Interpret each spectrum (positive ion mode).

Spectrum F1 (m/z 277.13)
picco 105.0188: 48 C3H5O4+; picco 111.0082: 22 C5H3O3+; picco 115.0395: 96 C5H7O3+; picco 129.0186: 119 C5H5O4+; picco 133.0499: 103 C5H9O4+; picco 139.0028: 30; picco 157.0498: 999 C7H9O4+; picco 158.0531: 52; picco 185.0448: 22
Call: Triethyl citrate, C12H20O7, [M+H]+, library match (level 2). SMILES CCOC(=O)CC(O)(CC(=O)OCC)C(=O)OCC. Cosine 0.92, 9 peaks. It comes off at 6.6 min.

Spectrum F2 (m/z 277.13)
picco 105.0188: 55 C3H5O4+; picco 115.0394: 90 C5H7O3+; picco 129.0185: 119 C5H5O4+; picco 133.0498: 104 C5H9O4+; picco 139.0027: 31; picco 157.0138: 20; picco 157.0497: 999 C7H9O4+; picco 158.0530: 59; picco 185.0448: 23
Call: [M+H]+ of Triethyl citrate (C12H20O7); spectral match. CCOC(=O)CC(O)(CC(=O)OCC)C(=O)OCC. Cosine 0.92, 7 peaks. It comes off at 7.0 min.

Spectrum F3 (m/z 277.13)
picco 105.0188: 50 C3H5O4+; picco 115.0394: 91 C5H7O3+; picco 129.0186: 123 C5H5O4+; picco 133.0498: 102 C5H9O4+; picco 139.0028: 35; picco 157.0498: 999 C7H9O4+; picco 158.0531: 59; picco 185.0448: 22
Call: Neutral formula C12H20O7 ([M+H]+); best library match Triethyl citrate, SMILES CCOC(=O)CC(O)(CC(=O)OCC)C(=O)OCC. It comes off at 7.3 min.

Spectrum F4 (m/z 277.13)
picco 105.0189: 51 C3H5O4+; picco 115.0395: 88 C5H7O3+; picco 129.0186: 119 C5H5O4+; picco 133.0499: 102 C5H9O4+; picco 139.0029: 30; picco 157.0499: 999 C7H9O4+; picco 158.0532: 61; picco 185.0449: 21
Call: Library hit: Triethyl citrate; C12H20O7; [M+H]+; O(CC)C(=O)C(O)(CC(=O)OCC)CC(=O)OCC. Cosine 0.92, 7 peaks. It comes off at 7.6 min.

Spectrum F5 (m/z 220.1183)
picco 59.0500: 62 C3H7O+; picco 61.0405: 72; picco 72.0452: 134 C3H6NO+; picco 74.0973: 68; picco 85.0655: 66 C5H9O+; picco 87.0448: 72; picco 90.0557: 999 C3H8NO2+; picco 96.9616: 58; picco 103.0759: 57 C5H11O2+; picco 105.0341: 56; picco 114.9720: 77; picco 116.0347: 175 C4H6NO3+; picco 124.0761: 78 C7H10NO+; picco 128.9511: 216; picco 130.9668: 310; picco 148.9773: 114; picco 161.0964: 244; picco 184.0972: 362 C9H14NO3+; picco 202.1077: 470 C9H16NO4+; picco 203.1799: 56; picco 205.1591: 137; picco 220.1186: 505 C9H18NO5+ precursor
Call: [M+H]+ of C9H17NO5. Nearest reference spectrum pantothenic acid, CC(C)(CO)C(O)C(=O)NCCC(=O)O; the fit is partial, so an isomer is as likely. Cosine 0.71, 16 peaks. It comes off at 7.9 min.

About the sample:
Species: Aspergillus aculeatus
Acquired on: Q Exactive
Project: FAC-MS A terreus
Accession: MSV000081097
